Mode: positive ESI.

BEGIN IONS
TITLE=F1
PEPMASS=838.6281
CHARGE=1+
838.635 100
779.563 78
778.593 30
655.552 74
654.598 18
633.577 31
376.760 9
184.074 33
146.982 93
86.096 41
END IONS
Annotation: [M+Na]+ of PC 38:1, C46H90NO8P. Another ion of the same compound would help confirm this. tR 623 s. Energy setting: 22.5.
Fragment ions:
m/z 86.096 C5H12N+
m/z 146.982 C2H5NaO4P+
m/z 838.635 C46H90NNaO8P+ precursor

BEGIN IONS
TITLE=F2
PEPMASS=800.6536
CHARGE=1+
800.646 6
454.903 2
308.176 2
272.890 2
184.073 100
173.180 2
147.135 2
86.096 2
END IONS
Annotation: Lipid: PC O-38:2 (C46H90NO7P, [M+H]+). tR 623 s. Energy setting: 22.5.
Fragment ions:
m/z 184.073 C5H15NO4P+
m/z 800.646 C46H91NO7P+ precursor

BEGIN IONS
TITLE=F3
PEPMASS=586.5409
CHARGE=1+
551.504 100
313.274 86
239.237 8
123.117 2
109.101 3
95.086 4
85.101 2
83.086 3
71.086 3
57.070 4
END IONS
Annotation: Head-group and chain ions give diacylglycerol: DG 16:0_16:0, C35H68O5, [M+NH4]+. tR 623 s. Energy setting: 22.5.
Fragment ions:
m/z 95.086 C7H11+
m/z 239.237 C16H31O+
m/z 313.274 C19H37O3+
m/z 551.504 C35H67O4+ (H2O + NH3 lost)

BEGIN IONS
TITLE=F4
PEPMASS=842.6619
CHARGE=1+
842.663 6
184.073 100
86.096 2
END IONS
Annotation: Likely formula C48H92NO8P ([M+H]+, ion C48H93NO8P+). Class: Glycerophospholipids. tR 624 s. Energy setting: 22.5.
Fragment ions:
m/z 184.073 C5H15NO4P+
m/z 842.663 C48H93NO8P+ precursor

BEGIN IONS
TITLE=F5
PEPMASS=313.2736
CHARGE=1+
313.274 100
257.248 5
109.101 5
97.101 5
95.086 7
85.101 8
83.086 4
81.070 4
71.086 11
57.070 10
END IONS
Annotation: Ion formula C19H37O3+; adduct and structure open. Possibly formed in the source. tR 624 s. Energy setting: 22.5.
Fragment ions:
m/z 57.070 C4H9+
m/z 71.086 C5H11+
m/z 81.070 C6H9+
m/z 83.086 C6H11+
m/z 85.101 C6H13+
m/z 95.086 C7H11+
m/z 97.101 C7H13+
m/z 109.101 C8H13+
m/z 257.248 C16H33O2+ (C3H4O lost)
m/z 313.274 C19H37O3+ precursor

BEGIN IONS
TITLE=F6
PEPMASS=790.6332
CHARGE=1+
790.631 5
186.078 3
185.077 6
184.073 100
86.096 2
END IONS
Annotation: Ion formula C44H89NO8P+; adduct and structure open. Class: Glycerophospholipids. tR 625 s. Energy setting: 22.5.
Fragment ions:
m/z 184.073 C5H15NO4P+
m/z 790.631 C44H89NO8P+ precursor

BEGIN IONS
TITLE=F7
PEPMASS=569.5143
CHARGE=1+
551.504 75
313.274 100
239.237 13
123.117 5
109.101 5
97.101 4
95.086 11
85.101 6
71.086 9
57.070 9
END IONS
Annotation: Likely formula C35H68O5 ([M+H]+, ion C35H69O5+). Class: Glycerolipids. tR 625 s. Energy setting: 22.5.
Fragment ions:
m/z 57.070 C4H9+
m/z 71.086 C5H11+
m/z 85.101 C6H13+
m/z 95.086 C7H11+
m/z 97.101 C7H13+
m/z 109.101 C8H13+
m/z 123.117 C9H15+
m/z 239.237 C16H31O+
m/z 313.274 C19H37O3+
m/z 551.504 C35H67O4+ (H2O lost)

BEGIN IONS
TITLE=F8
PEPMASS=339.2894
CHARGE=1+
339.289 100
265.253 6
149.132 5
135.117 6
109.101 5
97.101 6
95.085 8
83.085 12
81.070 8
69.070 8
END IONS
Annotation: Ion formula C21H39O3+; adduct and structure open. Class: Glycerolipids. Possibly formed in the source. tR 626 s. Energy setting: 22.5.
Fragment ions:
m/z 69.070 C5H9+
m/z 81.070 C6H9+
m/z 83.085 C6H11+
m/z 95.085 C7H11+
m/z 97.101 C7H13+
m/z 109.101 C8H13+
m/z 135.117 C10H15+
m/z 149.132 C11H17+
m/z 265.253 C18H33O+ (C3H6O2 lost)
m/z 339.289 C21H39O3+ precursor

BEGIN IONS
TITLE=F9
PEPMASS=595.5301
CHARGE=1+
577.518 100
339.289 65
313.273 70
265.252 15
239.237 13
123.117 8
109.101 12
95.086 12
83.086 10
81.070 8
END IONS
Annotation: Likely formula C37H70O5 ([M+H]+, ion C37H71O5+). Class: Glycerolipids. tR 626 s. Energy setting: 22.5.
Fragment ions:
m/z 81.070 C6H9+
m/z 83.086 C6H11+
m/z 95.086 C7H11+
m/z 109.101 C8H13+
m/z 123.117 C9H15+
m/z 239.237 C16H31O+
m/z 265.252 C18H33O+
m/z 313.273 C19H37O3+
m/z 339.289 C21H39O3+
m/z 577.518 C37H69O4+ (H2O lost)

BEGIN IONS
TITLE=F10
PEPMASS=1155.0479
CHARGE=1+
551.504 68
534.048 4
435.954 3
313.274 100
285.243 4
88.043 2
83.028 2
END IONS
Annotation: Ion formula probably C70H140NO10+. tR 627 s. Energy setting: 22.5.
Fragment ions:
m/z 313.274 C19H37O3+

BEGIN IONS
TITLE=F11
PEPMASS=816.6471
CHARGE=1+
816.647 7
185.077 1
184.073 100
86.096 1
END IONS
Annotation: Likely formula C46H90NO8P ([M+H]+, ion C46H91NO8P+). tR 627 s. Energy setting: 22.5.
Fragment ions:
m/z 184.073 C5H15NO4P+
m/z 816.647 C46H91NO8P+ precursor

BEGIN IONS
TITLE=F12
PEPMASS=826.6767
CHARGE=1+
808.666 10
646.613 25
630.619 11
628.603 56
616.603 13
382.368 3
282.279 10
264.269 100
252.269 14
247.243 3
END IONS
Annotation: [M+H]+ of HexCer 42:2;O3, C48H91NO9. tR 629 s. Energy setting: 22.5.
Fragment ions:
m/z 252.269 C17H34N+
m/z 264.269 C18H34N+
m/z 282.279 C18H36NO+
m/z 616.603 C41H78NO2+
m/z 628.603 C42H78NO2+
m/z 630.619 C42H80NO2+
m/z 646.613 C42H80NO3+
m/z 808.666 C48H90NO8+ (H2O lost)

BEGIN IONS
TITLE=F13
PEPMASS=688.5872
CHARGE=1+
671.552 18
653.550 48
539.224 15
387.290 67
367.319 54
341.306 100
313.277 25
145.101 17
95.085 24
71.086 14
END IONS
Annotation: Ion formula C43H78NO5+; adduct and structure open. tR 629 s. Energy setting: 22.5.
Fragment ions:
m/z 71.086 C5H11+
m/z 95.085 C7H11+
m/z 145.101 C11H13+
m/z 313.277 C22H35N+•
m/z 341.306 C21H41O3+
m/z 367.319 C23H43O3+
m/z 387.290 C25H39O3+
m/z 653.550 C43H73O4+ (H2O + NH3 lost)

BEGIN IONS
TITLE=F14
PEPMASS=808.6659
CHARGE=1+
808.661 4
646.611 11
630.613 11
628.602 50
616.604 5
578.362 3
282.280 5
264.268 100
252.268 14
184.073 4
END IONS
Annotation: Lipid: HexCer 18:1;O2/24:2 (C48H89NO8, [M+H]+). tR 630 s. Energy setting: 22.5.
Fragment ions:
m/z 252.268 C17H34N+
m/z 264.268 C18H34N+
m/z 282.280 C18H36NO+
m/z 616.604 C41H78NO2+
m/z 628.602 C42H78NO2+
m/z 630.613 C46H78+•
m/z 646.611 C42H80NO3+
m/z 808.661 C48H90NO8+ precursor

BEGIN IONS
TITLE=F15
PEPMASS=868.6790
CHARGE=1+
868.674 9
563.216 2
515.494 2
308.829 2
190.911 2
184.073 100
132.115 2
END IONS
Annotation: [M+H]+ of PC 42:3, C50H94NO8P (rule-based lipid annotation). tR 630 s. Energy setting: 22.5.
Fragment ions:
m/z 184.073 C5H15NO4P+
m/z 868.674 C50H95NO8P+ precursor

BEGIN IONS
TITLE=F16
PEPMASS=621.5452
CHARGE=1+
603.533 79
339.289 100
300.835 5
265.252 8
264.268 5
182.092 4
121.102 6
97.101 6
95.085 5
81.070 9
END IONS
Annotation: Likely formula C39H72O5 ([M+H]+, ion C39H73O5+). Class: Glycerolipids. tR 630 s. Energy setting: 22.5.
Fragment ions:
m/z 81.070 C6H9+
m/z 95.085 C7H11+
m/z 97.101 C7H13+
m/z 121.102 C9H13+
m/z 265.252 C18H33O+
m/z 339.289 C21H39O3+
m/z 603.533 C39H71O4+ (H2O lost)

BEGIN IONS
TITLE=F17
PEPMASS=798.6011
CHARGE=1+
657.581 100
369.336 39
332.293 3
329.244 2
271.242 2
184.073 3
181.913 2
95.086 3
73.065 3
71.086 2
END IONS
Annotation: [M+H]+ of PE 40:3, C45H84NO8P (rule-based lipid annotation). Only the total of carbons and double bonds is known. tR 631 s. Energy setting: 22.5.
Fragment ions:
m/z 369.336 C23H45O3+
m/z 657.581 C43H77O4+

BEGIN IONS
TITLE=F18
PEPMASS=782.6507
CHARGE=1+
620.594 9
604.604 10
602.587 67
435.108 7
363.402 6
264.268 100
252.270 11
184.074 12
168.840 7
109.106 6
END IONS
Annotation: Level 3: HexCer 18:1;O2/22:1 | C46H87NO8 | [M+H]+. tR 631 s. Energy setting: 22.5.
Fragment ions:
m/z 252.270 C17H34N+
m/z 264.268 C18H34N+
m/z 602.587 C40H76NO2+
m/z 604.604 C40H78NO2+
m/z 620.594 C40H78NO3+

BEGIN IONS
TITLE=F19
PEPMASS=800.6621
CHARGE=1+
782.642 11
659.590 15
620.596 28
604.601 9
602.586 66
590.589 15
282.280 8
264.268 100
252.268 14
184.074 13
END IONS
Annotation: Likely formula C46H89NO9 ([M+H]+, ion C46H90NO9+). Class: Fatty Acyls. tR 632 s. Energy setting: 22.5.
Fragment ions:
m/z 184.074 C9H12O4+•
m/z 252.268 C17H34N+
m/z 264.268 C18H34N+
m/z 282.280 C18H36NO+
m/z 590.589 C39H76NO2+
m/z 602.586 C40H76NO2+
m/z 604.601 C40H78NO2+
m/z 620.596 C40H78NO3+

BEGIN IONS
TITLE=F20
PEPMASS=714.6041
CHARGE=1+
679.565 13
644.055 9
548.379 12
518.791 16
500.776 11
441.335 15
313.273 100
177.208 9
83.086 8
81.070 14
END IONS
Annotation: [M+NH4]+ of DG 16:0_26:6, C45H76O5 (rule-based lipid annotation). tR 632 s. Energy setting: 22.5.
Fragment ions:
m/z 81.070 C6H9+
m/z 83.086 C6H11+
m/z 313.273 C19H37O3+
m/z 441.335 C29H45O3+
m/z 679.565 C45H75O4+ (H2O + NH3 lost)

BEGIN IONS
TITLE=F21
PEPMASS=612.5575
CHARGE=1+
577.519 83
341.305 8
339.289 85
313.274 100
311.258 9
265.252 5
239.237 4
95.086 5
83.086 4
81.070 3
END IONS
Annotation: [M+NH4]+ of DG 16:0_18:1, C37H70O5 (rule-based lipid annotation). Double-bond positions are not determined. tR 633 s. Energy setting: 22.5.
Fragment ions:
m/z 95.086 C7H11+
m/z 239.237 C16H31O+
m/z 265.252 C18H33O+
m/z 311.258 C19H35O3+
m/z 313.274 C19H37O3+
m/z 339.289 C21H39O3+
m/z 341.305 C21H41O3+
m/z 577.519 C37H69O4+ (H2O + NH3 lost)

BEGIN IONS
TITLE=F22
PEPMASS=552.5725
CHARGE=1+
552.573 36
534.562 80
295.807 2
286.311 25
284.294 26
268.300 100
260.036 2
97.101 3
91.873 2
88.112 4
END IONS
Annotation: Likely formula C36H73NO2 ([M+H]+, ion C36H74NO2+). tR 633 s. Energy setting: 22.5.
Chance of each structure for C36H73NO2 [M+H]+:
N-[(2S,3R)-3-hydroxyoctadecan-2-yl]octadecanamide, CCCCCCCCCCCCCCCCCC(=O)NC(C)C(O)CCCCCCCCCCCCCCC 30%
N-(12-hydroxyoctadecyl)octadecanamide, CCCCCCCCCCCCCCCCCC(=O)NCCCCCCCCCCCC(O)CCCCCC 4%
something else 66%
Fragment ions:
m/z 268.300 C18H38N+
m/z 284.294 C18H38NO+
m/z 286.311 C18H40NO+
m/z 534.562 C36H72NO+ (H2O lost)
m/z 552.573 C36H74NO2+ precursor

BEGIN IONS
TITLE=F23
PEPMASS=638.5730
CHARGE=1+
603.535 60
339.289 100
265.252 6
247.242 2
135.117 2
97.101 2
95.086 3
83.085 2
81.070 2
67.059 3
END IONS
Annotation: Lipid: DG 18:1_18:1 (C39H72O5, [M+NH4]+). tR 634 s. Energy setting: 22.5.
Fragment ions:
m/z 265.252 C18H33O+
m/z 339.289 C21H39O3+
m/z 603.535 C39H71O4+ (H2O + NH3 lost)

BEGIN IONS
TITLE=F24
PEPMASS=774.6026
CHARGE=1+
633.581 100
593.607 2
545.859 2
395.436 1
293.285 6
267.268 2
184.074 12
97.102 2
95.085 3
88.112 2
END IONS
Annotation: Ion formula C43H85NO8P+; adduct and structure open. Class: Glycerophospholipids. tR 636 s. Energy setting: 22.5.
Fragment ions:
m/z 184.074 C5H15NO4P+
m/z 293.285 C20H37O+
m/z 633.581 C41H77O4+

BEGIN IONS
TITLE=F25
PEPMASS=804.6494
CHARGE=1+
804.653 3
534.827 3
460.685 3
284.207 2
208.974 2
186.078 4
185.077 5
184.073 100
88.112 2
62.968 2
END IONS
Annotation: [M+H]+ of PC 37:0, C45H90NO8P (rule-based lipid annotation). Only the total of carbons and double bonds is known. tR 639 s. Energy setting: 22.5.
Fragment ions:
m/z 184.073 C5H15NO4P+
m/z 804.653 C45H91NO8P+ precursor

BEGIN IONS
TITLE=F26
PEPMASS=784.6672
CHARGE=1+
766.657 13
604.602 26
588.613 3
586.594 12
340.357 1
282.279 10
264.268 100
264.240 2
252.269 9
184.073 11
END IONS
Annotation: Level 3: HexCer 18:1;O2/22:0 | C46H89NO8 | [M+H]+. Double-bond positions are not determined. tR 640 s. Energy setting: 22.5.
Fragment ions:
m/z 252.269 C17H34N+
m/z 264.268 C18H34N+
m/z 282.279 C18H36NO+
m/z 586.594 C40H76NO+
m/z 604.602 C40H78NO2+
m/z 766.657 C46H88NO7+ (H2O lost)

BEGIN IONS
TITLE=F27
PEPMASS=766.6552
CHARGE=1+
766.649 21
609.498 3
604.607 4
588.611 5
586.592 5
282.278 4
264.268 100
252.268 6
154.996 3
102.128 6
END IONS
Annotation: Likely formula C46H89NO8 ([M+H-H2O]+, ion C46H88NO7+). tR 641 s. Energy setting: 22.5.
Fragment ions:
m/z 102.128 C6H16N+
m/z 252.268 C17H34N+
m/z 264.268 C18H34N+
m/z 282.278 C18H36NO+
m/z 586.592 C40H76NO+
m/z 588.611 C40H78NO+
m/z 766.649 C46H88NO7+ precursor

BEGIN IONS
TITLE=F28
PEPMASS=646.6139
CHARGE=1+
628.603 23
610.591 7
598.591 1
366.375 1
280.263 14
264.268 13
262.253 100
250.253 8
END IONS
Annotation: Likely formula C42H79NO3 ([M+H]+, ion C42H80NO3+). Class: Fatty Acyls. tR 642 s. Energy setting: 22.5.
Fragment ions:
m/z 250.253 C17H32N+
m/z 262.253 C18H32N+
m/z 264.268 C18H34N+
m/z 280.263 C18H34NO+
m/z 610.591 C42H76NO+ (2 H2O lost)
m/z 628.603 C42H78NO2+ (H2O lost)

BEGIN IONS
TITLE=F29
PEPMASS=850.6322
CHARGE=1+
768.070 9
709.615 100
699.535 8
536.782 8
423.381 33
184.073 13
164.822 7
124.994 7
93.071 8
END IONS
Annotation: Ion formula C49H89NO8P+; adduct and structure open. tR 642 s. Energy setting: 22.5.
Fragment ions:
m/z 93.071 C7H9+
m/z 184.073 C5H15NO4P+
m/z 423.381 C27H51O3+
m/z 709.615 C47H81O4+

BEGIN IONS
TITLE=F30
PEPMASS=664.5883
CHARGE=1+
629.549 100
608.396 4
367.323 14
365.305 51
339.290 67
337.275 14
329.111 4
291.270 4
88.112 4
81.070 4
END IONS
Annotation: Head-group and chain ions give diacylglycerol: DG 18:1_20:2, C41H74O5, [M+NH4]+. tR 642 s. Energy setting: 22.5.
Fragment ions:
m/z 81.070 C6H9+
m/z 337.275 C21H37O3+
m/z 339.290 C21H39O3+
m/z 365.305 C23H41O3+
m/z 367.323 C23H43O3+
m/z 629.549 C41H73O4+ (H2O + NH3 lost)

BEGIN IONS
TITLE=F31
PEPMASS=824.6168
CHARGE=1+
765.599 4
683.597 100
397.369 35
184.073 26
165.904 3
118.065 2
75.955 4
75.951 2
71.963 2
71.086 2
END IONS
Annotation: Ion formula C47H87NO8P+; adduct and structure open. Class: Glycerophospholipids. tR 642 s. Energy setting: 22.5.
Fragment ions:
m/z 184.073 C5H15NO4P+
m/z 397.369 C25H49O3+
m/z 683.597 C45H79O4+

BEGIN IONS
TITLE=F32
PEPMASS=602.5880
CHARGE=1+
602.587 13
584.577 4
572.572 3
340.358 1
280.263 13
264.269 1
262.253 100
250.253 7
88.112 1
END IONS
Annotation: Ion formula C40H76NO2+; adduct and structure open. Class: Fatty Acyls. tR 645 s. Energy setting: 22.5.
Fragment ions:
m/z 250.253 C17H32N+
m/z 262.253 C18H32N+
m/z 280.263 C18H34NO+
m/z 584.577 C40H74NO+ (H2O lost)
m/z 602.587 C40H76NO2+ precursor

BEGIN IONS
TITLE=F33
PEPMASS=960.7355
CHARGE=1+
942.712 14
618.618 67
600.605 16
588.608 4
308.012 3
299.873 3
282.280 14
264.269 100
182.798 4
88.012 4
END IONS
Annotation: Likely formula C53H101NO13 ([M+H]+, ion C53H102NO13+). Class: Sphingolipids. tR 646 s. Energy setting: 22.5.
Fragment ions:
m/z 264.269 C18H34N+
m/z 282.280 C18H36NO+
m/z 600.605 C41H78NO+
m/z 618.618 C41H80NO2+

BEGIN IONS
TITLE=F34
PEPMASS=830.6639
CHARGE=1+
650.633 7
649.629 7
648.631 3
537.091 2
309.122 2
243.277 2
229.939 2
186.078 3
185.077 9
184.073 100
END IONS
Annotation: Fragments are those of a phosphatidylcholine. Mass fits PC 39:1, C47H92NO8P, as [M+H]+. tR 647 s. Energy setting: 22.5.
Fragment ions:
m/z 184.073 C5H15NO4P+
m/z 649.629 C46H81O+

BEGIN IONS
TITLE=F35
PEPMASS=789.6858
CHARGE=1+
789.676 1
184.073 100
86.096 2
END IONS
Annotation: Likely formula C45H93N2O6P ([M+H]+, ion C45H94N2O6P+). tR 648 s. Energy setting: 22.5.
Fragment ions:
m/z 184.073 C5H15NO4P+
m/z 789.676 C45H94N2O6P+ precursor

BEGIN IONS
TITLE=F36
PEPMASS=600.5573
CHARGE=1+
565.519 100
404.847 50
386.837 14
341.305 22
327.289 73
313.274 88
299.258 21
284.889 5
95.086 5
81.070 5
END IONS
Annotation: Fragments are those of a diacylglycerol. Mass fits DG 16:0_17:0, C36H70O5, as [M+NH4]+. tR 650 s. Energy setting: 22.5.
Fragment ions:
m/z 81.070 C6H9+
m/z 95.086 C7H11+
m/z 299.258 C18H35O3+
m/z 313.274 C19H37O3+
m/z 327.289 C20H39O3+
m/z 341.305 C21H41O3+
m/z 565.519 C36H69O4+ (H2O + NH3 lost)

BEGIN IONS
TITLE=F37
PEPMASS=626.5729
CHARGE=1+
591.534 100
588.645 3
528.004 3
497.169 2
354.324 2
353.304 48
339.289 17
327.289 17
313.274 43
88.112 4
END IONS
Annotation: Level 3: DG 35:1 | C38H72O5 | [M+NH4]+. Only the total of carbons and double bonds is known. tR 651 s. Energy setting: 22.5.
Fragment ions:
m/z 313.274 C19H37O3+
m/z 327.289 C20H39O3+
m/z 339.289 C21H39O3+
m/z 353.304 C22H41O3+
m/z 591.534 C38H71O4+ (H2O + NH3 lost)

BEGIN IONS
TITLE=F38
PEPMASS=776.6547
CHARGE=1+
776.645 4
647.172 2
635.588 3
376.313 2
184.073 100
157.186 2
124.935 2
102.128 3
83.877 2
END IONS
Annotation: Level 3: PC O-36:0 | C44H90NO7P | [M+H]+. tR 653 s. Energy setting: 22.5.
Fragment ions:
m/z 184.073 C5H15NO4P+
m/z 776.645 C44H91NO7P+ precursor

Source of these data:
Source: Homo sapiens
Acquired on: Thermo Q Exactive Orbitrap
Study design: Monophasic lipid extraction was characterised in HepG2 cancer cells. Cells were treated with a desaturase inhibitor for 24 h and compared with untreated controls to see changes in lipid families.
Treatment: desaturase inhibitor
Strain: HepG2
Material: HepG2 cells
Time: 24 h
Method: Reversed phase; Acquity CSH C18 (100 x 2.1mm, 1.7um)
Study: Monophasic lipidomics extraction in cancer cell line
Repository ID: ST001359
